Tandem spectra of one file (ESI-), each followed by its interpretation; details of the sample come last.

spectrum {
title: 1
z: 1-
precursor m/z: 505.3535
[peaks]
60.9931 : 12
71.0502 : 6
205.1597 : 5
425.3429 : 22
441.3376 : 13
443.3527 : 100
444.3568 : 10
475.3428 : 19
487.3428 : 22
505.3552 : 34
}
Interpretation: Ion formula C30H49O6-; adduct and structure open. Energy setting: 27.5.
Fragment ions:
  505.3552 C30H49O6- precursor
  487.3428 C30H47O5- (loss of H2O)
  475.3428 C29H47O5- (loss of CH2O)
  443.3527 C29H47O3- (loss of CH2O3)
  441.3376 C29H45O3- (loss of CH2O2 + H2O)
  425.3429 C29H45O2- (loss of CH4O4)
  205.1597 C14H21O-
  71.0502 C4H7O-
  60.9931 CHO3-

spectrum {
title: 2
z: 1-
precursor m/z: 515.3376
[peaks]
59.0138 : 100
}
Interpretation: Ion formula C31H47O6-; adduct and structure open. Energy setting: 27.5.
Fragment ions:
  59.0138 C2H3O2-

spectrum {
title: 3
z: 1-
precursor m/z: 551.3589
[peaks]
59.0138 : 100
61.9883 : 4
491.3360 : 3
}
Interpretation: Ion formula C31H51O8-; adduct and structure open. Energy setting: 27.5.
Fragment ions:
  59.0138 C2H3O2-

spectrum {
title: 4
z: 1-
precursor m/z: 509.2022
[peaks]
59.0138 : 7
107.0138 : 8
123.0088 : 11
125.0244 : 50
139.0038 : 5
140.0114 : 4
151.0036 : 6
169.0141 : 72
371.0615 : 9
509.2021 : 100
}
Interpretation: C25H33O11-; most likely C25H34O11 as [M-H]-. No structure assigned. Energy setting: 27.5.
Fragment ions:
  509.2021 C25H33O11- precursor
  371.0615 C15H15O11-
  169.0141 C7H5O5-
  125.0244 C6H5O3-
  59.0138 C2H3O2-

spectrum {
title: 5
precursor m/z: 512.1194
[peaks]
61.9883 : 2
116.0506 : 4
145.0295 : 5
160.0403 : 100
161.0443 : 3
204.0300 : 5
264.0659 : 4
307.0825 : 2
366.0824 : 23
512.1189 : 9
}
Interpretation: Not annotated. Energy setting: 27.5.

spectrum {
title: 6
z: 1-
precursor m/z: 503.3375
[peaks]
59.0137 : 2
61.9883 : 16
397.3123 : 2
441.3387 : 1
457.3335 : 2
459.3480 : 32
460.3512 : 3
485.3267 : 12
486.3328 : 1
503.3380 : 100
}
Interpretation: Ion formula C30H47O6-; adduct and structure open. Energy setting: 27.5.
Fragment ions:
  503.3380 C30H47O6- precursor
  485.3267 C30H45O5- (loss of H2O)
  459.3480 C29H47O4- (loss of CO2)
  457.3335 C29H45O4- (loss of CH2O2)
  397.3123 C27H41O2-
  59.0137 C2H3O2-

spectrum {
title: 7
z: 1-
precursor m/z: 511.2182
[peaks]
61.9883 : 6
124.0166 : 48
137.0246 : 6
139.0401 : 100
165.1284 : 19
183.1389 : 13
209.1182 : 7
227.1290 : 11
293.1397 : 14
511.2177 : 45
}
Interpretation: C25H35O11-; most likely C25H36O11 as [M-H]-. No structure assigned. Energy setting: 27.5.
Fragment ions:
  511.2177 C25H35O11- precursor
  293.1397 C16H21O5-
  227.1290 C12H19O4-
  209.1182 C12H17O3-
  183.1389 C11H19O2-
  165.1284 C11H17O-
  139.0401 C7H7O3-
  137.0246 C7H5O3-
  124.0166 C6H4O3-•

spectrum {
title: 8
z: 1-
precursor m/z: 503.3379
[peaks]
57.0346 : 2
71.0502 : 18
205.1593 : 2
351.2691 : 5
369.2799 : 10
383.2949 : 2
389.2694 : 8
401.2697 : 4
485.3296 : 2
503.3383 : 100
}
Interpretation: Ion formula C30H47O6-; adduct and structure open. Energy setting: 27.5.
Fragment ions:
  503.3383 C30H47O6- precursor
  485.3296 C30H45O5- (loss of H2O)
  401.2697 C25H37O4-
  389.2694 C24H37O4-
  383.2949 C26H39O2-
  369.2799 C25H37O2-
  351.2691 C25H35O-
  205.1593 C14H21O-
  71.0502 C4H7O-
  57.0346 C3H5O-

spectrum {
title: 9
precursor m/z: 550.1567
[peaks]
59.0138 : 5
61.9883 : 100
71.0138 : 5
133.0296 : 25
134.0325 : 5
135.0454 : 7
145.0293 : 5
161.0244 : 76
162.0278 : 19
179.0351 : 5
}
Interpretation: Not annotated. Energy setting: 27.5.

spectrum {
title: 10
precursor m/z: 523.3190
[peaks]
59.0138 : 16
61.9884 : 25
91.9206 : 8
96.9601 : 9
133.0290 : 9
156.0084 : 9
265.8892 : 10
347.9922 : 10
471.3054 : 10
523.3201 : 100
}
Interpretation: No annotation. Energy setting: 27.5.

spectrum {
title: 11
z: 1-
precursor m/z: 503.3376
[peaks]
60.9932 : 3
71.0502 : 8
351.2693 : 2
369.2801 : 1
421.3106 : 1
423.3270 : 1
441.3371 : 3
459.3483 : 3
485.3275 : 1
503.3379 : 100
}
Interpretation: Ion formula C30H47O6-; adduct and structure open. Energy setting: 27.5.
Fragment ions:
  503.3379 C30H47O6- precursor
  485.3275 C30H45O5- (loss of H2O)
  459.3483 C29H47O4- (loss of CO2)
  441.3371 C29H45O3- (loss of CH2O3)
  423.3270 C29H43O2- (loss of CH4O4)
  421.3106 C29H41O2- (loss of CH6O4)
  369.2801 C25H37O2-
  351.2693 C25H35O-
  71.0502 C4H7O-
  60.9932 CHO3-

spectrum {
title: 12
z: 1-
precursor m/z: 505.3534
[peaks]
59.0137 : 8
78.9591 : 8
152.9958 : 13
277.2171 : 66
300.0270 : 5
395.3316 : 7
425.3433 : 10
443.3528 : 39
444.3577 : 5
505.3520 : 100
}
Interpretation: Ion formula C30H49O6-; adduct and structure open. Energy setting: 27.5.
Fragment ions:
  505.3520 C30H49O6- precursor
  443.3528 C29H47O3- (loss of CH2O3)
  425.3433 C29H45O2- (loss of CH4O4)
  395.3316 C28H43O-
  277.2171 C18H29O2-
  59.0137 C2H3O2-

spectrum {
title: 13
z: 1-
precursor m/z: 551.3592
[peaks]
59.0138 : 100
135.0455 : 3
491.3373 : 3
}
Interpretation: Ion formula C31H51O8-; adduct and structure open. Energy setting: 27.5.
Fragment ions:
  59.0138 C2H3O2-

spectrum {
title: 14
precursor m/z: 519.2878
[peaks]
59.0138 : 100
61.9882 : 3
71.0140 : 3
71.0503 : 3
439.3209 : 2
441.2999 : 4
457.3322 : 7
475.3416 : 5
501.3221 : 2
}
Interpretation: No annotation. Energy setting: 27.5.

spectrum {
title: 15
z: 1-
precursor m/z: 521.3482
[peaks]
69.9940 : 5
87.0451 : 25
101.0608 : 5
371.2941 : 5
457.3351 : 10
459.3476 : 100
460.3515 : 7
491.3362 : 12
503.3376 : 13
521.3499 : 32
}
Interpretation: Ion formula C30H49O7-; adduct and structure open. Energy setting: 27.5.
Fragment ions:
  521.3499 C30H49O7- precursor
  503.3376 C30H47O6- (loss of H2O)
  459.3476 C29H47O4- (loss of CH2O3)
  101.0608 C5H9O2-
  87.0451 C4H7O2-

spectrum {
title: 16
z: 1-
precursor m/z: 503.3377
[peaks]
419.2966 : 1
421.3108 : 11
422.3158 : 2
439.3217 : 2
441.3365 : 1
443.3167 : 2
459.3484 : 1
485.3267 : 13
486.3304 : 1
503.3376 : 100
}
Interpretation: Ion formula C30H47O6-; adduct and structure open. Likely class: Prenol lipids. Energy setting: 27.5.
Fragment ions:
  503.3376 C30H47O6- precursor
  485.3267 C30H45O5- (loss of H2O)
  459.3484 C29H47O4- (loss of CO2)
  443.3167 C28H43O4- (loss of C2H4O2)
  439.3217 C29H43O3- (loss of CH2O2 + H2O)
  421.3108 C29H41O2- (loss of CH6O4)
  419.2966 C29H39O2- (loss of CH8O4)

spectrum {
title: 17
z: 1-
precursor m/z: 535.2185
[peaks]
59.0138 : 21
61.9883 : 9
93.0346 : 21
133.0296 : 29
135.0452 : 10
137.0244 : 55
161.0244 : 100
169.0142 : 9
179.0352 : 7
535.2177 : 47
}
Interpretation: C27H35O11-; most likely C27H36O11 as [M-H]-. No structure assigned. Energy setting: 27.5.
Fragment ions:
  535.2177 C27H35O11- precursor
  179.0352 C9H7O4-
  169.0142 C7H5O5-
  161.0244 C9H5O3-
  137.0244 C7H5O3-
  135.0452 C8H7O2-
  133.0296 C8H5O2-
  93.0346 C6H5O-
  59.0138 C2H3O2-

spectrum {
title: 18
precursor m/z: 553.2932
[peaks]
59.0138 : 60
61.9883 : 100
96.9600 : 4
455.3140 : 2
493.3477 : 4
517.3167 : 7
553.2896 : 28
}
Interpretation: Not annotated. Energy setting: 27.5.

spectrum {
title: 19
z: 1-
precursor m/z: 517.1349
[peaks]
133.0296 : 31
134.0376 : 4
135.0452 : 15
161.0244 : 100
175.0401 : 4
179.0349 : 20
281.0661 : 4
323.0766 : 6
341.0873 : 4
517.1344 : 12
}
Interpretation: C25H25O12-; most likely C25H26O12 as [M-H]-. No structure assigned. Likely class: Cinnamic acids and derivatives. Energy setting: 27.5.
Fragment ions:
  517.1344 C25H25O12- precursor
  341.0873 C15H17O9-
  179.0349 C9H7O4-
  175.0401 C10H7O3-
  161.0244 C9H5O3-
  135.0452 C8H7O2-
  133.0296 C8H5O2-

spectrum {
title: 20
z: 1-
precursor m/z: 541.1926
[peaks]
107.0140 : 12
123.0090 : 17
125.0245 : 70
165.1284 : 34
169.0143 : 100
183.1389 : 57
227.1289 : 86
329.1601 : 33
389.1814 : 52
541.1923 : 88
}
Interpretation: C25H33O13-; most likely C25H34O13 as [M-H]-. No structure assigned. Energy setting: 27.5.
Fragment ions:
  541.1923 C25H33O13- precursor
  389.1814 C18H29O9-
  329.1601 C16H25O7-
  227.1289 C12H19O4-
  183.1389 C11H19O2-
  169.0143 C7H5O5-
  165.1284 C11H17O-
  125.0245 C6H5O3-

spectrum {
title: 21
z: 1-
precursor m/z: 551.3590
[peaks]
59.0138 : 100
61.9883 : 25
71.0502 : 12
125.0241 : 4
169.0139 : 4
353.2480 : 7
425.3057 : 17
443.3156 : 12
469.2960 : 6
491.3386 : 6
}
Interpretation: Ion formula C31H51O8-; adduct and structure open. Energy setting: 27.5.
Fragment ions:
  491.3386 C29H47O6- (loss of C2H4O2)
  469.2960 C29H41O5- (loss of C2H10O3)
  425.3057 C28H41O3-
  71.0502 C4H7O-
  59.0138 C2H3O2-

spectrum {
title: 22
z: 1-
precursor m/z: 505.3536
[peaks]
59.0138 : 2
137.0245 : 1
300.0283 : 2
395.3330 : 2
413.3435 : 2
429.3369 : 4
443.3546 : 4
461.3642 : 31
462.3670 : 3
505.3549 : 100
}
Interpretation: Ion formula C30H49O6-; adduct and structure open. Energy setting: 27.5.
Fragment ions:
  505.3549 C30H49O6- precursor
  461.3642 C29H49O4- (loss of CO2)
  443.3546 C29H47O3- (loss of CH2O3)
  429.3369 C28H45O3- (loss of C2H4O3)
  413.3435 C28H45O2- (loss of C2H4O4)
  395.3330 C28H43O-
  137.0245 C7H5O3-
  59.0138 C2H3O2-

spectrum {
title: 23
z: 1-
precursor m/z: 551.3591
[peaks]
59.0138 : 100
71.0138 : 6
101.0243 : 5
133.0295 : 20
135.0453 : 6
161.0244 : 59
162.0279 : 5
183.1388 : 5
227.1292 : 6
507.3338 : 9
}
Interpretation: C31H51O8- fits the precursor and fragments; [M-H]- of C31H52O8. Structure not assigned. Energy setting: 27.5.
Fragment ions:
  507.3338 C29H47O7- (loss of C2H4O)
  227.1292 C12H19O4-
  183.1388 C11H19O2-
  161.0244 C9H5O3-
  135.0453 C8H7O2-
  133.0295 C8H5O2-
  101.0243 C4H5O3-
  71.0138 C3H3O2-
  59.0138 C2H3O2-

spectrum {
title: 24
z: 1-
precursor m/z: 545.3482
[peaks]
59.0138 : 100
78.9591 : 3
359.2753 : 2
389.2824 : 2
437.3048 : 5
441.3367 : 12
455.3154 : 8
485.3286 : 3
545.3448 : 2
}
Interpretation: C32H49O7-; most likely C32H50O7 as [M-H]-. No structure assigned. Energy setting: 27.5.
Fragment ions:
  545.3448 C32H49O7- precursor
  441.3367 C29H45O3-
  59.0138 C2H3O2-

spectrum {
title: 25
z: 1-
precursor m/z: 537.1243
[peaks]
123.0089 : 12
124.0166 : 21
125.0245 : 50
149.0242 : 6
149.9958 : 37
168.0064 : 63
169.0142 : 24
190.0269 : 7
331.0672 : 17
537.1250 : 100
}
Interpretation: C24H25O14-; most likely C24H26O14 as [M-H]-. No structure assigned. Energy setting: 27.5.
Fragment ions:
  537.1250 C24H25O14- precursor
  331.0672 C13H15O10-
  190.0269 C10H6O4-•
  169.0142 C7H5O5-
  168.0064 C7H4O5-•
  149.0242 C8H5O3-
  125.0245 C6H5O3-
  124.0166 C6H4O3-•

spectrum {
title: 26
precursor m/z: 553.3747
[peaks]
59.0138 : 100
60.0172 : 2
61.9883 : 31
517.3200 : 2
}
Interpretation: No annotation. Energy setting: 27.5.

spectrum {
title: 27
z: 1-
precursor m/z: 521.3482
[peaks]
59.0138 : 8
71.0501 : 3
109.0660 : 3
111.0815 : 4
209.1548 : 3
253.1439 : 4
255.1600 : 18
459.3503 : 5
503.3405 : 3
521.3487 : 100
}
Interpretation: Ion formula C30H49O7-; adduct and structure open. Energy setting: 27.5.
Fragment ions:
  521.3487 C30H49O7- precursor
  503.3405 C30H47O6- (loss of H2O)
  459.3503 C29H47O4- (loss of CH2O3)
  255.1600 C14H23O4-
  209.1548 C13H21O2-
  111.0815 C7H11O-
  109.0660 C7H9O-
  71.0501 C4H7O-
  59.0138 C2H3O2-

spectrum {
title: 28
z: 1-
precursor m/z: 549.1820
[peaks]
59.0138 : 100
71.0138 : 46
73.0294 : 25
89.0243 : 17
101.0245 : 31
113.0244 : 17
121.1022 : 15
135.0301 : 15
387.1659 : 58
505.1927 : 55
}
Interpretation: Ion formula C23H33O15-; adduct and structure open. Energy setting: 27.5.
Fragment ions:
  505.1927 C22H33O13- (loss of CO2)
  387.1659 C18H27O9-
  135.0301 C4H7O5-
  121.1022 C9H13-
  113.0244 C5H5O3-
  101.0245 C4H5O3-
  89.0243 C3H5O3-
  73.0294 C3H5O2-
  71.0138 C3H3O2-
  59.0138 C2H3O2-

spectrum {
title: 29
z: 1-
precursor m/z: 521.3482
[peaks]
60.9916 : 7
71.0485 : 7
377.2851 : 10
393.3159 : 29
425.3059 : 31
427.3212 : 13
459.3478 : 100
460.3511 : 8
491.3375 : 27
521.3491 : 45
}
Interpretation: Ion formula C30H49O7-; adduct and structure open. Energy setting: 27.5.
Fragment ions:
  521.3491 C30H49O7- precursor
  491.3375 C29H47O6- (loss of CH2O)
  459.3478 C29H47O4- (loss of CH2O3)
  427.3212 C28H43O3- (loss of C2H6O4)
  425.3059 C28H41O3- (loss of C2H8O4)
  393.3159 C28H41O-
  377.2851 C27H37O-

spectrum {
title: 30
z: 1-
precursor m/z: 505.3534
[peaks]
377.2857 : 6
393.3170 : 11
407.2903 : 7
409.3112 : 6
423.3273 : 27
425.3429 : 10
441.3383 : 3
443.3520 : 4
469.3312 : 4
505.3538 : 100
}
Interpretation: Ion formula C30H49O6-; adduct and structure open. Energy setting: 27.5.
Fragment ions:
  505.3538 C30H49O6- precursor
  441.3383 C29H45O3- (loss of CH2O2 + H2O)
  425.3429 C29H45O2- (loss of CH4O4)
  423.3273 C29H43O2- (loss of CH6O4)
  409.3112 C28H41O2- (loss of C2H8O4)
  393.3170 C28H41O-
  377.2857 C27H37O-

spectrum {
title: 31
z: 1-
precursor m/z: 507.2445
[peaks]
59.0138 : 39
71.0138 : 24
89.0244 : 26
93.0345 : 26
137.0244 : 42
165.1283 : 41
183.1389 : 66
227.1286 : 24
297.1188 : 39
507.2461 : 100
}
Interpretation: Ion formula C23H39O12-; adduct and structure open. Energy setting: 27.5.
Fragment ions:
  507.2461 C23H39O12- precursor
  297.1188 C11H21O9-
  227.1286 C12H19O4-
  183.1389 C11H19O2-
  165.1283 C11H17O-
  137.0244 C7H5O3-
  93.0345 C6H5O-
  89.0244 C3H5O3-
  71.0138 C3H3O2-
  59.0138 C2H3O2-

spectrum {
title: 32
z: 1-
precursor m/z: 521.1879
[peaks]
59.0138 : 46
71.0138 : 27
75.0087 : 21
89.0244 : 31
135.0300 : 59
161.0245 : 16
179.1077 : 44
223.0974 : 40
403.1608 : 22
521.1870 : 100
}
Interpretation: Ion formula C22H33O14-; adduct and structure open. Energy setting: 27.5.
Fragment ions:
  521.1870 C22H33O14- precursor
  403.1608 C18H27O10-
  223.0974 C12H15O4-
  179.1077 C11H15O2-
  161.0245 C9H5O3-
  135.0300 C4H7O5-
  89.0244 C3H5O3-
  75.0087 C2H3O3-
  71.0138 C3H3O2-
  59.0138 C2H3O2-

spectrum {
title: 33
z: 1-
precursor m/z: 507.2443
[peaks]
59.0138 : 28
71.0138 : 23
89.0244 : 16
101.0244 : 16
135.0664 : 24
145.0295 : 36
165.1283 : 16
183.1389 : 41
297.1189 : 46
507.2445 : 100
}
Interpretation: Ion formula C23H39O12-; adduct and structure open. Energy setting: 27.5.
Fragment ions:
  507.2445 C23H39O12- precursor
  297.1189 C11H21O9-
  183.1389 C11H19O2-
  165.1283 C11H17O-
  145.0295 C9H5O2-
  135.0664 C5H11O4-
  101.0244 C4H5O3-
  89.0244 C3H5O3-
  71.0138 C3H3O2-
  59.0138 C2H3O2-

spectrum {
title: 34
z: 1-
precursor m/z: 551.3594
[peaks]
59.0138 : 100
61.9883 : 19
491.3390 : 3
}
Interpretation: Ion formula C31H51O8-; adduct and structure open. Energy setting: 27.5.
Fragment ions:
  59.0138 C2H3O2-

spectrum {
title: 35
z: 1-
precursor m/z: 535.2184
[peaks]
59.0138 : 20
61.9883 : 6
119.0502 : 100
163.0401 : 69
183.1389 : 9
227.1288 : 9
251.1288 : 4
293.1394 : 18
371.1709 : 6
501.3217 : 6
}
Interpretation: C27H35O11-; most likely C27H36O11 as [M-H]-. No structure assigned. Energy setting: 27.5.
Fragment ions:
  371.1709 C18H27O8-
  293.1394 C16H21O5-
  251.1288 C14H19O4-
  227.1288 C12H19O4-
  183.1389 C11H19O2-
  163.0401 C9H7O3-
  119.0502 C8H7O-
  59.0138 C2H3O2-

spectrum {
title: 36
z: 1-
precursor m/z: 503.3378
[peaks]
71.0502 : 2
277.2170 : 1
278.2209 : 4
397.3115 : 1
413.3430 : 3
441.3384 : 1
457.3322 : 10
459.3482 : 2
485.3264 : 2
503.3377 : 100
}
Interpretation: Ion formula C30H47O6-; adduct and structure open. Energy setting: 27.5.
Fragment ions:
  503.3377 C30H47O6- precursor
  485.3264 C30H45O5- (loss of H2O)
  459.3482 C29H47O4- (loss of CO2)
  457.3322 C29H45O4- (loss of CH2O2)
  441.3384 C29H45O3- (loss of CH2O3)
  413.3430 C28H45O2- (loss of C2H2O4)
  397.3115 C27H41O2-
  277.2170 C18H29O2-
  71.0502 C4H7O-

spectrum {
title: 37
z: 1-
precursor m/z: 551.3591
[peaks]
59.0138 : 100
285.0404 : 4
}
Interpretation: Ion formula C31H51O8-; adduct and structure open. Energy setting: 27.5.
Fragment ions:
  59.0138 C2H3O2-
Possible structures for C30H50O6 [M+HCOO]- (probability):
  Penicisteroid A, CC(=O)OC1CC2C3C(O)C(O)C4CC(O)CCC4(C)C3C(O)CC2(C)C1C(C)C=CC(C)C(C)C, p=10%
  Penicisteroid G, CC(=O)OC1CC2C3C(O)C(O)C4(O)CC(O)CCC4(C)C3CCC2(C)C1C(C)C=CC(C)C(C)C, p=6%
  other, p=84%

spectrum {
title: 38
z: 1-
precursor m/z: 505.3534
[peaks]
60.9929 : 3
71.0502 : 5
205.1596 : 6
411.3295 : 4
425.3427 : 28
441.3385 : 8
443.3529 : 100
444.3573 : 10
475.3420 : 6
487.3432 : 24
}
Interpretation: Ion formula C30H49O6-; adduct and structure open. Energy setting: 27.5.
Fragment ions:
  487.3432 C30H47O5- (loss of H2O)
  443.3529 C29H47O3- (loss of CH2O3)
  441.3385 C29H45O3- (loss of CH2O2 + H2O)
  425.3427 C29H45O2- (loss of CH4O4)
  205.1596 C14H21O-
  71.0502 C4H7O-

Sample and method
Species named by the depositors: Rosa multiflora
Instrument: Q Exactive
Study: Reference metabolome of Rosa multiflora, several tissues, redundant spectra removed
